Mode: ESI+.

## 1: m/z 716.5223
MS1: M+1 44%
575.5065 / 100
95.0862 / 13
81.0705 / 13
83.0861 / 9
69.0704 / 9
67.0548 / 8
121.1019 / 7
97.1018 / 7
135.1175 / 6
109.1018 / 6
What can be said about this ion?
Level 3: PE 34:2 | C39H74NO8P | [M+H]+. Eluted at 77 s. CE 35.
Annotated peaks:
  575.5065: C37H67O4+
  135.1175: C10H15+
  121.1019: C9H13+
  109.1018: C8H13+
  97.1018: C7H13+
  95.0862: C7H11+
  83.0861: C6H11+
  81.0705: C6H9+
  69.0704: C5H9+
  67.0548: C5H7+

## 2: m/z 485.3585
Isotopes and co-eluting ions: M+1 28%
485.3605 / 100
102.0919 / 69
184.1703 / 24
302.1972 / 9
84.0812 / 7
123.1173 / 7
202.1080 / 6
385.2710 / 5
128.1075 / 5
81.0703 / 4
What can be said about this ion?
Ion formula C26H49N2O6+; adduct and structure open. Class: Piperidines. Confidence 1.00. Eluted at 78 s. CE 35.
Annotated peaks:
  485.3605: C26H49N2O6+ (precursor)
  385.2710: C20H37N2O5+
  302.1972: C15H28NO5+
  202.1080: C9H16NO4+
  184.1703: C11H22NO+
  128.1075: C7H14NO+
  123.1173: C9H15+
  102.0919: C5H12NO+
  84.0812: C5H10N+
  81.0703: C6H9+

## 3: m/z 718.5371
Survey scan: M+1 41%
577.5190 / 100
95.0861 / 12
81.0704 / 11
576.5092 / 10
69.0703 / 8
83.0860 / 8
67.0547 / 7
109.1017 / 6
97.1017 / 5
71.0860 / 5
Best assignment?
Level 3: PE 34:1 | C39H76NO8P | [M+H]+. Eluted at 78 s. CE 35.
Annotated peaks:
  109.1017: C8H13+
  97.1017: C7H13+
  95.0861: C7H11+
  83.0860: C6H11+
  81.0704: C6H9+
  71.0860: C5H11+
  69.0703: C5H9+
  67.0547: C5H7+

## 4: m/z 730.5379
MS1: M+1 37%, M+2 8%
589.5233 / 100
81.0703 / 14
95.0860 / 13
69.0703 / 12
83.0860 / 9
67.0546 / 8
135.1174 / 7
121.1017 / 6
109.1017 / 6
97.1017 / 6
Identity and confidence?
PE 35:2, C40H76NO8P, [M+H]+; phosphatidylethanolamine by its class-specific fragments. Eluted at 79 s. CE 35.
Annotated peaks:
  589.5233: C38H69O4+
  135.1174: C10H15+
  121.1017: C9H13+
  109.1017: C8H13+
  97.1017: C7H13+
  95.0860: C7H11+
  83.0860: C6H11+
  81.0703: C6H9+
  69.0703: C5H9+
  67.0546: C5H7+

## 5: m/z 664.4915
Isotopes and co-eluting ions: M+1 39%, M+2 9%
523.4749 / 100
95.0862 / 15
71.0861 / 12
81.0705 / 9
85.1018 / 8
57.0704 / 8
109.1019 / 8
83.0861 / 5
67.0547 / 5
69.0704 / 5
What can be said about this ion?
Level 3: PE 30:0 | C35H70NO8P | [M+H]+. Eluted at 79 s. CE 35.
Annotated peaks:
  523.4749: C33H63O4+
  109.1019: C8H13+
  95.0862: C7H11+
  85.1018: C6H13+
  83.0861: C6H11+
  81.0705: C6H9+
  71.0861: C5H11+
  69.0704: C5H9+
  67.0547: C5H7+
  57.0704: C4H9+

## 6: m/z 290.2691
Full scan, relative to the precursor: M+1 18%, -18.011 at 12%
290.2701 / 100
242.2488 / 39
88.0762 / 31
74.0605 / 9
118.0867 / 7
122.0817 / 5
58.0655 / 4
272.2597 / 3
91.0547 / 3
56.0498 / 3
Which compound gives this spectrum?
Best ion formula, uncertain: C16H36NO3+. Confidence 0.50. Eluted at 81 s. CE 35.
Annotated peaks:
  290.2701: C16H36NO3+ (precursor)
  272.2597: C16H34NO2+ loss of H2O
  242.2488: C15H32NO+ loss of CH4O2
  122.0817: C4H12NO3+
  118.0867: C5H12NO2+
  91.0547: C7H7+
  88.0762: C4H10NO+
  74.0605: C3H8NO+
  58.0655: C3H8N+
  56.0498: C3H6N+

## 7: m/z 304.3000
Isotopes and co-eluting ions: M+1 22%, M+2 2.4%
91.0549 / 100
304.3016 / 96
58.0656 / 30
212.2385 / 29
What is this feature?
[M]+ of C21H38N: Benzododecinium, CCCCCCCCCCCC[N+](C)(C)Cc1ccccc1, or an isomer much like it. Class: Benzene and substituted derivatives. Confidence 0.97. Eluted at 81 s. CE 35.
Structure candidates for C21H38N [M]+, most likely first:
  0.97 Benzododecinium, CCCCCCCCCCCC[N+](C)(C)Cc1ccccc1
  0.03 other
Annotated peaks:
  304.3016: C21H38N+ (precursor)
  212.2385: C14H30N+ loss of C7H8
  91.0549: C7H7+
  58.0656: C3H8N+

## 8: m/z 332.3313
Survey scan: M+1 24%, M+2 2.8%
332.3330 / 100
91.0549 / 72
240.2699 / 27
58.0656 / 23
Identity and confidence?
[M]+ of C23H42N: Benzyl-dimethyl-tetradecylammonium, CCCCCCCCCCCCCC[N+](C)(C)Cc1ccccc1, or an isomer much like it. Class: Benzene and substituted derivatives. Confidence 0.97. Eluted at 81 s. CE 35.
Structure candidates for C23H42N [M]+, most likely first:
  0.97 Benzyl-dimethyl-tetradecylammonium, CCCCCCCCCCCCCC[N+](C)(C)Cc1ccccc1
  0.03 other
Annotated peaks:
  332.3330: C23H42N+ (precursor)
  240.2699: C16H34N+ loss of C7H8
  91.0549: C7H7+
  58.0656: C3H8N+

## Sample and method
Organism: Vibrio cholerae
Acquired on: Thermo Fusion Orbitrap
Run details: method: hilic pos; material: bacterial cells; strain: N16961 background; factor: mutanat; sample source: Bacterial origin
Project: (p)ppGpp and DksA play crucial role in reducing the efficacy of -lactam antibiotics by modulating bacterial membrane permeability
